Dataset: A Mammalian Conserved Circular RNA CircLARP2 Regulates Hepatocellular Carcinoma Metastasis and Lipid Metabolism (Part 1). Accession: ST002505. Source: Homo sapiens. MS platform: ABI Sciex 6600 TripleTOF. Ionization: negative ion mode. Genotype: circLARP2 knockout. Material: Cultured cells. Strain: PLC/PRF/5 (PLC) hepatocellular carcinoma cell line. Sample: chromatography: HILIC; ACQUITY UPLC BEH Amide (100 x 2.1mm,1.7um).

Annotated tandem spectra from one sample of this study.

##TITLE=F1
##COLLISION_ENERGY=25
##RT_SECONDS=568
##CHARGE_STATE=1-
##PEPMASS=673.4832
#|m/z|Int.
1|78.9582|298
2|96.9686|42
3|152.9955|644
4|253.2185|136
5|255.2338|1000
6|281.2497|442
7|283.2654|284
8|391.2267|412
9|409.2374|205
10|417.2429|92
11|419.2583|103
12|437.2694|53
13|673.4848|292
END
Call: Head-group and chain ions give phosphatidic acid: PA 16:0_18:1, C37H71O8P, [M-H]-.

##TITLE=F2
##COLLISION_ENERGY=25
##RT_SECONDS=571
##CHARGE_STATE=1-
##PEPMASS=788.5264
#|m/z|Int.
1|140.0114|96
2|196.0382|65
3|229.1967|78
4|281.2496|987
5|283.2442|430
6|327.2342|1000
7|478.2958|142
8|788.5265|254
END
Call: phosphatidylethanolamine; PE 18:1_22:6; C45H76NO8P; [M-H]-. Chain lengths come from the fragments; sn-positions and double-bond positions are open.

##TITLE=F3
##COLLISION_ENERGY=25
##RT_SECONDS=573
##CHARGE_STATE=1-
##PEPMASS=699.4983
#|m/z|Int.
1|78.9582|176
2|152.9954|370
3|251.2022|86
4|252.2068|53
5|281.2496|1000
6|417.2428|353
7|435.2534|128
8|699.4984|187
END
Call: PA 18:1_18:1, C39H73O8P, [M-H]-; phosphatidic acid by its class-specific fragments.

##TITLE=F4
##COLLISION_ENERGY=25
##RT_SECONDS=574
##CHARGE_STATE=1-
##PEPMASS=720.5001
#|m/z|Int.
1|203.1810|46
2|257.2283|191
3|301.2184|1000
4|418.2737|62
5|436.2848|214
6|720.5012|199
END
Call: Ion formula C41H71NO7P-; adduct and structure open. Class: Glycerophospholipids. Estimated probability 1.00.

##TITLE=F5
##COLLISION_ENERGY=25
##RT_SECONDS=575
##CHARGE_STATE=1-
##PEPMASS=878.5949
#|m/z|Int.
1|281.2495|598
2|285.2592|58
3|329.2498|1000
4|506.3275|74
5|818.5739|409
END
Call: PC 18:1_22:5, C48H84NO8P, [M+HCOO]-; phosphatidylcholine by its class-specific fragments.

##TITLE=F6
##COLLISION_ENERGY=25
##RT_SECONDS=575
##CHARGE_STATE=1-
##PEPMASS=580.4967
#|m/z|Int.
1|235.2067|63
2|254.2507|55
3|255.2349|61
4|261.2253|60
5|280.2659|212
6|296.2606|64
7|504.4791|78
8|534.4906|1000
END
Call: Ion formula C35H66NO5-; adduct and structure open. Class: Fatty Acyls. Estimated probability 1.00.

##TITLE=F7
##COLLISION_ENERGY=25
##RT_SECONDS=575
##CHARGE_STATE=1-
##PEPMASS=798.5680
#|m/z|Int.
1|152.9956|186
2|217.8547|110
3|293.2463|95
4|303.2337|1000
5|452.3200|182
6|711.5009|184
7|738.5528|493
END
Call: Ion C44H81NO9P-, likely [M+HCOO]- of C43H80NO7P; structure open. Class: Glycerophospholipids. Estimated probability 0.97.

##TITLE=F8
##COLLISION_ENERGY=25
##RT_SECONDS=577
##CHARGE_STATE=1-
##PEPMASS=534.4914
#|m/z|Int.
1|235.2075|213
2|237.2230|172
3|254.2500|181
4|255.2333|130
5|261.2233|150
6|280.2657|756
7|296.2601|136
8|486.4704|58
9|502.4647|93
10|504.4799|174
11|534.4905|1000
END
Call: Ion formula C34H64NO3-; adduct and structure open. Class: Sphingolipids. Estimated probability 1.00.

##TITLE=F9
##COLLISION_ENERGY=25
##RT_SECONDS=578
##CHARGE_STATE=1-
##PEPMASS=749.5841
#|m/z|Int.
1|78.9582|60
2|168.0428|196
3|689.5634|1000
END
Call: Lipid: SM 34:0;O2 (C39H81N2O6P, [M+HCOO]-).

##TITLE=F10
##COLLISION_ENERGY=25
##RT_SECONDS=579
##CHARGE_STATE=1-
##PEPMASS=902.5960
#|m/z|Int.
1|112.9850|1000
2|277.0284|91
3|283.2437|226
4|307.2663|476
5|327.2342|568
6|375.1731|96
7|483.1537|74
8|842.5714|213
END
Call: Lipid: PC 20:2_22:6 (C50H84NO8P, [M+HCOO]-). Chain lengths come from the fragments; sn-positions and double-bond positions are open.

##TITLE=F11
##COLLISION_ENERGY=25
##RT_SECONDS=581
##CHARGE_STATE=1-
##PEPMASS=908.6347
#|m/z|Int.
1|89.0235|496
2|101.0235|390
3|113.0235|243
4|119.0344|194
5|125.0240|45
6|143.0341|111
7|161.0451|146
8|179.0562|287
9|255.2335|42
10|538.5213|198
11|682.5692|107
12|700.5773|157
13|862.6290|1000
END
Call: Ion formula C47H90NO15-; adduct and structure open. Class: Sphingolipids. Estimated probability 0.98.

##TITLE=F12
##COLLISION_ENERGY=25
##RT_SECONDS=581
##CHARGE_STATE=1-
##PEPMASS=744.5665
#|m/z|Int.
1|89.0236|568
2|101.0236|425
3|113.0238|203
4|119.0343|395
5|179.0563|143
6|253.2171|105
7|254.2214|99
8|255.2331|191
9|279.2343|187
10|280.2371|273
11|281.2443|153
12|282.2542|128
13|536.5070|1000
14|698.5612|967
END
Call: Ion formula C41H78NO10-; adduct and structure open. Estimated probability 0.97.
